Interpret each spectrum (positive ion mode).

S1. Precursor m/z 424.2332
DOMINANT [> 30 %]: m/z 96.0808,389.1585,407.1654,389.1967 [C22H29O6+],95.0492 [C6H7O+],135.0440 [C8H7O2+],371.1866 [C22H27O5+],97.0647 [C6H9O+]
INTERMEDIATE [5–30 %]: m/z 79.0545 [C6H7+],145.1011,229.1224 [C15H17O2+],329.1379 [C19H21O5+],361.1646 [C20H25O6+],109.0646 [C7H9O+]
Call: The ion is C22H34NO7+. (p = 0.91). RT 7.0 min.

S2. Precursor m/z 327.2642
DOMINANT [> 30 %]: m/z 198.1487 [C11H20NO2+],98.0964 [C6H12N+],170.1539 [C10H20NO+]
INTERMEDIATE [5–30 %]: m/z 208.1331,88.1121 [C5H14N+],240.1593 [C13H22NO3+]
MINOR [≤ 5 %]: m/z 110.0600 [C6H8NO+],81.0700 [C6H9+],212.1644,128.0706,180.1382,295.2376,85.0648,222.1489
Call: Ion C18H35N2O3+, likely [M+H]+ of C18H34N2O3; structure open. (p = 0.89). RT 7.4 min.

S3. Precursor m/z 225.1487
DOMINANT [> 30 %]: m/z 121.1011 [C9H13+],207.1379 [C13H19O2+]
INTERMEDIATE [5–30 %]: m/z 225.1485 [precursor],161.1325 [C12H17+],179.1430 [C12H19O+],149.0961 [C10H13O+]
MINOR [≤ 5 %]: m/z 119.0855 [C9H11+],105.0699 [C8H9+],95.0855 [C7H11+],123.0803 [C8H11O+],107.0855 [C8H11+],165.0910 [C10H13O2+],123.1167 [C9H15+],167.1067 [C10H15O2+]
Call: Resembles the [M+H]+ spectrum of 2-Methyl-3-methoxy-4-phenylbutyric acid (COC(Cc1ccccc1)C(C)C(=O)O, m/z 209.1172); the precursor differs by +CH4. (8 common, 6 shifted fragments) Formula C13H20O3, [M+H]+. Treat the relationship as a lead only. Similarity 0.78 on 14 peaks. RT 6.6 min.

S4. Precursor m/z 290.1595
DOMINANT [> 30 %]: m/z 209.0808 [C11H13O4+],181.0859 [C10H13O3+]
INTERMEDIATE [5–30 %]: m/z 121.0647 [C8H9O+],149.0597 [C9H9O2+],241.1070 [C12H17O5+],163.0754 [C10H11O2+],273.1342 [C13H21O6+],167.0703,213.1116 [C11H17O4+],93.0699 [C7H9+]
MINOR [≤ 5 %]: m/z 153.0910,227.0901,107.0490,139.0752
Call: Ion C13H24NO6+, likely [M+NH4]+ of C13H20O6; structure open. (p = 0.99). RT 7.4 min.
Structure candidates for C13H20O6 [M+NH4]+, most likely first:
trimethyl hept-4-ene-1,1,7-tricarboxylate, COC(=O)CCC=CCCC(C(=O)OC)C(=O)OC (11%)
C=C(C(=O)OC)C(CCCCC(=O)OC)C(=O)OC (in silico) (3%)
something else (86%)

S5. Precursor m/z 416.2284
DOMINANT [> 30 %]: m/z 349.1645 [C19H25O6+],121.0648 [C8H9O+],303.1584 [C18H23O4+],149.0599 [C9H9O2+],331.1536 [C19H23O5+],381.1485,363.1808 [C20H27O6+],381.1978,285.1479 [C18H21O3+],317.1378 [C18H21O5+],289.1428 [C17H21O4+],321.1330 [C17H21O6+],321.1694 [C18H25O5+],367.1782
Call: Ion C20H34NO8+, likely [M+NH4]+ of C20H30O8; structure open. (p = 0.96). RT 7.2 min.

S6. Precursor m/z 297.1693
DOMINANT [> 30 %]: m/z 141.0546 [C7H9O3+],265.1068,205.0861,159.0806 [C11H11O+]
INTERMEDIATE [5–30 %]: m/z 125.0597 [C7H9O2+],205.1222 [C13H17O2+],219.1378 [C14H19O2+],121.1013 [C9H13+],247.1325 [C15H19O3+],219.1018 [C13H15O3+],131.0854 [C10H11+],159.1168 [C12H15+],145.1011,187.0754
Call: The ion is C16H25O5+. (p = 0.91). RT 7.6 min.

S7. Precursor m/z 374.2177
DOMINANT [> 30 %]: m/z 289.1429 [C17H21O4+],307.1538 [C17H23O5+],339.1807 [C18H27O6+],261.1485 [C16H21O3+],243.1384 [C16H19O2+],325.1647 [C17H25O6+],321.1694 [C18H25O5+],271.1332 [C17H19O3+],307.1172,247.0962,247.1325 [C15H19O3+],325.1275,279.1228 [C15H19O5+]
INTERMEDIATE [5–30 %]: m/z 219.1021
Call: Ion C18H32NO7+, likely [M+NH4]+ of C18H28O7; structure open. (p = 0.99). RT 7.0 min.

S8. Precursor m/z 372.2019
DOMINANT [> 30 %]: m/z 259.1328 [C16H19O3+],323.1487 [C17H23O6+],185.0963 [C13H13O+],277.1433 [C16H21O4+],337.1643 [C18H25O6+],305.1379 [C17H21O5+],245.1174 [C15H17O3+],273.1121 [C16H17O4+],291.1222 [C16H19O5+],115.0390 [C5H7O3+],309.1691 [C17H25O5+],199.1116 [C14H15O+],227.1067 [C15H15O2+],291.1588 [C17H23O4+]
Call: Ion C18H30NO7+, likely [M+NH4]+ of C18H26O7; structure open. (p = 0.99). RT 7.3 min.

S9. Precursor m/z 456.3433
DOMINANT [> 30 %]: m/z 210.1489 [C12H20NO2+],198.1488 [C11H20NO2+],456.3433 [precursor],170.1539 [C10H20NO+],259.2013 [C13H27N2O3+]
INTERMEDIATE [5–30 %]: m/z 424.3167 [C23H42N3O4+],100.1121 [C6H14N+],369.2384 [C19H33N2O5+],337.2117,182.1539 [C11H20NO+],242.1752 [C13H24NO3+],297.2531 [C17H33N2O2+],209.1647 [C12H21N2O+],228.1596 [C12H22NO3+]
Call: Ion C24H46N3O5+, likely [M+H]+ of C24H45N3O5; structure open. (p = 0.97). RT 7.3 min.

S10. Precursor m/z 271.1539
DOMINANT [> 30 %]: m/z 169.0863 [C9H13O3+],193.1223 [C12H17O2+],111.0805 [C7H11O+],221.1171 [C13H17O3+],253.1430 [C14H21O4+],211.1308
INTERMEDIATE [5–30 %]: m/z 165.1274 [C11H17O+],175.1116 [C12H15O+],107.0856 [C8H11+],179.0706,151.0755 [C9H11O2+],179.1070 [C11H15O2+],133.1013,83.0493 [C5H7O+]
Call: The ion is C14H23O5+. (p = 1.00). RT 6.9 min.

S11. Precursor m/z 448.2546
DOMINANT [> 30 %]: m/z 125.0596 [C7H9O2+],183.1016 [C10H15O3+],381.1920 [C20H29O7+],349.1650 [C19H25O6+],199.0962 [C10H15O4+],99.0441 [C5H7O2+],151.0753 [C9H11O2+],111.0440 [C6H7O2+],169.0862 [C9H13O3+],167.0704 [C9H11O3+],123.0803 [C8H11O+],317.1382 [C18H21O5+]
INTERMEDIATE [5–30 %]: m/z 95.0854 [C7H11+],109.0648 [C7H9O+]
Call: Ion C21H38NO9+, likely [M+NH4]+ of C21H34O9; structure open. (p = 0.98). RT 7.4 min.

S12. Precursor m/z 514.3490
DOMINANT [> 30 %]: m/z 210.1489 [C12H20NO2+],514.3502 [precursor],114.0914 [C6H12NO+]
INTERMEDIATE [5–30 %]: m/z 182.1538 [C11H20NO+],256.1539 [C13H22NO4+],224.1285 [C12H18NO3+],129.0909 [C7H13O2+],337.2119 [C18H29N2O4+],259.2014 [C13H27N2O3+],242.1752 [C13H24NO3+],96.0809 [C6H10N+],482.3229 [C25H44N3O6+],100.1119 [C6H14N+],369.2402
Call: Ion C26H48N3O7+, likely [M+H]+ of C26H47N3O7; structure open. Class: Fatty Acyls. (p = 0.96). RT 6.6 min.
Structure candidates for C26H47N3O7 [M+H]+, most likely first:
COC(=O)CCCCCNC(=O)CCCCCNC(=O)CCCCCNC(=O)CCCCC(=O)OC (46%)
something else (54%)

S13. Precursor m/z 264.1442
DOMINANT [> 30 %]: m/z 169.0859 [C9H13O3+],229.1070 [C11H17O5+],215.0915 [C10H15O5+]
INTERMEDIATE [5–30 %]: m/z 109.0648 [C7H9O+]
MINOR [≤ 5 %]: m/z 233.1021,187.0963,81.0700,127.0390,232.0973,246.1113,204.1037,232.0686,137.0596,125.0835
Call: The ion is C11H22NO6+. (p = 1.00). RT 6.5 min.

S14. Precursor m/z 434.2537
DOMINANT [> 30 %]: m/z 98.0965 [C6H12N+],434.2541 [precursor]
INTERMEDIATE [5–30 %]: m/z 416.2448 [C24H34NO5+],193.0860 [C11H13O3+]
MINOR [≤ 5 %]: m/z 287.1277 [C17H19O4+],417.1929,107.0491,109.0650,119.0858,173.0954,399.1790,95.0493,143.0705,95.0858
Call: Ion C24H36NO6+, likely [M+H]+ of C24H35NO6; structure open. (p = 0.88). RT 7.0 min.
Structure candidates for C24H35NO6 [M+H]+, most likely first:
CC1=CC2OC(=O)C(CN3CCCCC3)C2C(OC(=O)C(C)C)CC(C)(O)C=CC1=O (11%)
something else (89%)

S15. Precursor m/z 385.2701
DOMINANT [> 30 %]: m/z 256.1543 [C13H22NO4+],98.0965 [C6H12N+],114.0914 [C6H12NO+],224.1283 [C12H18NO3+],129.0910 [C7H13O2+],206.1176 [C12H16NO2+],96.0808 [C6H10N+]
INTERMEDIATE [5–30 %]: m/z 228.1596 [C12H22NO3+],180.1384 [C11H18NO+],208.1335 [C12H18NO2+],178.1226 [C11H16NO+],81.0701 [C6H9+],240.1598 [C13H22NO3+],212.1646 [C12H22NO2+]
Call: The ion is C20H37N2O5+. (p = 0.91). RT 6.6 min.

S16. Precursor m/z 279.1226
DOMINANT [> 30 %]: m/z 189.1273 [C13H17O+],219.1018 [C13H15O3+],233.1170 [C14H17O3+],279.1224 [precursor],235.1328 [C14H19O3+],159.1170 [C12H15+],175.1118 [C12H15O+],157.1012 [C12H13+],173.0962 [C12H13O+],261.1123 [C15H17O4+],201.0911 [C13H13O2+],215.1070 [C14H15O2+],187.1118 [C13H15O+],261.1484
Call: Ion C15H19O5+, likely [M+H]+ of C15H18O5; structure open. (p = 0.83). RT 6.4 min.

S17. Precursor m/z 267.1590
DOMINANT [> 30 %]: m/z 249.1483 [C15H21O3+]
INTERMEDIATE [5–30 %]: m/z 203.1430 [C14H19O+],217.1223,267.1572 [precursor],189.1271 [C13H17O+],221.1533 [C14H21O2+],163.1117 [C11H15O+],171.1167 [C13H15+],207.1012 [C12H15O3+],161.0958 [C11H13O+],147.0804 [C10H11O+],133.1011,119.0855 [C9H11+],189.0910 [C12H13O2+]
Call: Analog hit: parthenolide | C=C1C(=O)OC2C1CCC(C)=CCCC1(C)OC21 | [M+H]+ | delta +18.0106 | +H2O. 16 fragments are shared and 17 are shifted. Ion formula C15H23O4+. Treat the relationship as a lead only. RT 7.6 min.

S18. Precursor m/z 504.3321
DOMINANT [> 30 %]: m/z 504.3320 [precursor],110.0965 [C7H12N+]
INTERMEDIATE [5–30 %]: m/z 486.3216 [C29H44NO5+],93.0700 [C7H9+],430.3314 [C27H44NO3+],109.0648 [C7H9O+],95.0492 [C6H7O+],81.0702 [C6H9+]
MINOR [≤ 5 %]: m/z 135.0804 [C9H11O+],107.0855 [C8H11+],105.0697 [C8H9+],95.0855 [C7H11+],119.0855,123.0804
Call: The ion is C29H46NO6+. (p = 1.00). RT 7.2 min.

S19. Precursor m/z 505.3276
DOMINANT [> 30 %]: m/z 487.3170 [C28H43N2O5+],505.3275 [precursor],469.3069 [C28H41N2O4+]
INTERMEDIATE [5–30 %]: m/z 177.0914 [C11H13O2+],98.0961 [C6H12N+],107.0855 [C8H11+],121.0649 [C8H9O+],121.1011 [C9H13+],425.3133,389.2806 [C23H37N2O3+],109.0646 [C7H9O+]
MINOR [≤ 5 %]: m/z 133.1012,93.0701 [C7H9+],161.0961 [C11H13O+]
Call: The ion is C28H45N2O6+. (p = 1.00). RT 7.3 min.

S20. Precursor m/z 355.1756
DOMINANT [> 30 %]: m/z 245.1173 [C15H17O3+],109.0648 [C7H9O+],291.1227 [C16H19O5+],277.1436 [C16H21O4+],217.1223 [C14H17O2+],305.1381 [C17H21O5+],259.1329 [C16H19O3+],179.0705 [C10H11O3+],189.0913 [C12H13O2+],199.1116,263.1279 [C15H19O4+],171.1166 [C13H15+],203.1067 [C13H15O2+],157.1015 [C12H13+]
Call: Ion C18H27O7+, likely [M+H]+ of C18H26O7; structure open. (p = 0.87). RT 7.0 min.

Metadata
Source given for the study: environmental samples
MS platform: Q Exactive
Preparation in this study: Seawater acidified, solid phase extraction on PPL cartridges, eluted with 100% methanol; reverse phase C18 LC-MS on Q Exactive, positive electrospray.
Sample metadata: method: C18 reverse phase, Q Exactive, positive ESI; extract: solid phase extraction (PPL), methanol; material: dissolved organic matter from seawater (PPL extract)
Title: Lab ETNP 2017 and 2018
